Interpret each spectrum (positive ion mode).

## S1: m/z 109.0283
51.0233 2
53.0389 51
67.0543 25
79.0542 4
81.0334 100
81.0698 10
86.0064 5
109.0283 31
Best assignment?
Ion formula C6H5O2+; adduct and structure open. tR 419 s.
Chance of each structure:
5-Hydroxymethyl-2-furancarboxaldehyde, O=Cc1ccc(CO)o1 as [M+H-H2O]+ (0.21)
1,4-benzoquinone, O=C1C=CC(=O)C=C1 as [M+H]+ (0.04)
something else (0.75)
Annotated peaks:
m/z 109.0283 C6H5O2+ precursor
m/z 81.0334 C5H5O+
m/z 53.0389 C4H5+

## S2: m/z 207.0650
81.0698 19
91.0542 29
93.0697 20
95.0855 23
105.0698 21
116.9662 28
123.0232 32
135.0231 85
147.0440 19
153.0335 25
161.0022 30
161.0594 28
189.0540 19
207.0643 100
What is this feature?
Ion formula C11H11O4+; adduct and structure open. tR 419 s.
Annotated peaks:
m/z 207.0643 C11H11O4+ precursor
m/z 189.0540 C11H9O3+
m/z 161.0594 C10H9O2+
m/z 147.0440 C9H7O2+
m/z 105.0698 C8H9+
m/z 93.0697 C7H9+
m/z 91.0542 C7H7+

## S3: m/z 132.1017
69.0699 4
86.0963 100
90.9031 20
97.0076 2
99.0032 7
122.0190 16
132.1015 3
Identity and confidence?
Ion C6H14NO2+, likely [M+H]+ of C6H13NO2; structure open. Class: Carboxylic acids and derivatives. tR 421 s.
Chance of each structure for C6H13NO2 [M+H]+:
Leucine, CC(C)CC(N)C(=O)O (0.15)
Isoleucine, CCC(C)C(N)C(=O)O (0.13)
Norleucine, CCCCC(N)C(=O)O (0.03)
something else (0.69)
Annotated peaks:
m/z 132.1015 C6H14NO2+ precursor
m/z 86.0963 C5H12N+

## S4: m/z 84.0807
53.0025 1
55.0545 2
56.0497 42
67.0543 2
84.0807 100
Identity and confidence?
Ion formula C5H10N+; adduct and structure open. tR 421 s.
Annotated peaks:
m/z 84.0807 C5H10N+ precursor
m/z 67.0543 C5H7+
m/z 56.0497 C3H6N+
m/z 55.0545 C4H7+

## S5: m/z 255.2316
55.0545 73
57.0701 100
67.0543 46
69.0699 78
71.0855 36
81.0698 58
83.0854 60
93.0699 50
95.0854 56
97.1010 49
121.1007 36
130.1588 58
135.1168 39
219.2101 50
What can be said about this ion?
Ion formula C16H31O2+; adduct and structure open. tR 421 s.
Annotated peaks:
m/z 219.2101 C16H27+
m/z 135.1168 C10H15+
m/z 121.1007 C9H13+
m/z 97.1010 C7H13+
m/z 95.0854 C7H11+
m/z 93.0699 C7H9+
m/z 83.0854 C6H11+
m/z 81.0698 C6H9+
m/z 71.0855 C5H11+
m/z 69.0699 C5H9+
m/z 67.0543 C5H7+
m/z 57.0701 C4H9+
m/z 55.0545 C4H7+

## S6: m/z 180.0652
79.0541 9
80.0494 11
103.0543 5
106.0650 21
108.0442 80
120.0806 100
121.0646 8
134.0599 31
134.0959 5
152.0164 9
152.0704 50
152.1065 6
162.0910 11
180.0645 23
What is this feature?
Ion formula C9H10NO3+; adduct and structure open. tR 422 s.
Chance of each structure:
alapyridaine, CC(C(=O)[O-])[n+]1cc(O)ccc1CO as [M+H-H2O]+ (0.04)
2-[2-formyl-5-(hydroxymethyl)pyrrol-1-yl]propanoic acid, CC(C(=O)O)n1c(C=O)ccc1CO as [M+H-H2O]+ (in silico) (0.04)
CC1C(=O)OCc2ccc(C=O)n21 as [M+H]+ (0.03)
something else (0.89)
Annotated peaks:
m/z 180.0645 C9H10NO3+ precursor
m/z 152.0704 C8H10NO2+
m/z 134.0599 C8H8NO+
m/z 121.0646 C8H9O+
m/z 108.0442 C6H6NO+
m/z 106.0650 C7H8N+
m/z 103.0543 C8H7+
m/z 80.0494 C5H6N+
m/z 79.0541 C6H7+

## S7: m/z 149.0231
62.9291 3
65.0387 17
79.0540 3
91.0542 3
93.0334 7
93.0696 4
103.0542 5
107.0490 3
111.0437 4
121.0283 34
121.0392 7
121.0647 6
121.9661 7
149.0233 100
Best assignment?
Ion formula C8H5O3+; adduct and structure open. Possibly formed in the source. tR 422 s.
Annotated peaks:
m/z 149.0233 C8H5O3+ precursor
m/z 121.0283 C7H5O2+
m/z 93.0334 C6H5O+
m/z 65.0387 C5H5+

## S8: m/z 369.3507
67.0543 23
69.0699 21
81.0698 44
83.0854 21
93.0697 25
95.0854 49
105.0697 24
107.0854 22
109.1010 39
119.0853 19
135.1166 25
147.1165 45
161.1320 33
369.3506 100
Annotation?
Ion formula C27H45+; adduct and structure open. Class: Steroids and steroid derivatives. tR 422 s.
Annotated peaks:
m/z 369.3506 C27H45+ precursor
m/z 161.1320 C12H17+
m/z 147.1165 C11H15+
m/z 135.1166 C10H15+
m/z 119.0853 C9H11+
m/z 109.1010 C8H13+
m/z 107.0854 C8H11+
m/z 105.0697 C8H9+
m/z 95.0854 C7H11+
m/z 93.0697 C7H9+
m/z 83.0854 C6H11+
m/z 81.0698 C6H9+
m/z 69.0699 C5H9+
m/z 67.0543 C5H7+

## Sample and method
Source: Mus musculus
MS platform: Q Exactive
Preparation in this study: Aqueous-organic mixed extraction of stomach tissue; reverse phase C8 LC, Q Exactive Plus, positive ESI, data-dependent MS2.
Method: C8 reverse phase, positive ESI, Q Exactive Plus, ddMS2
Material: stomach tissue
Data set: Mice GIMap Stomach Positive
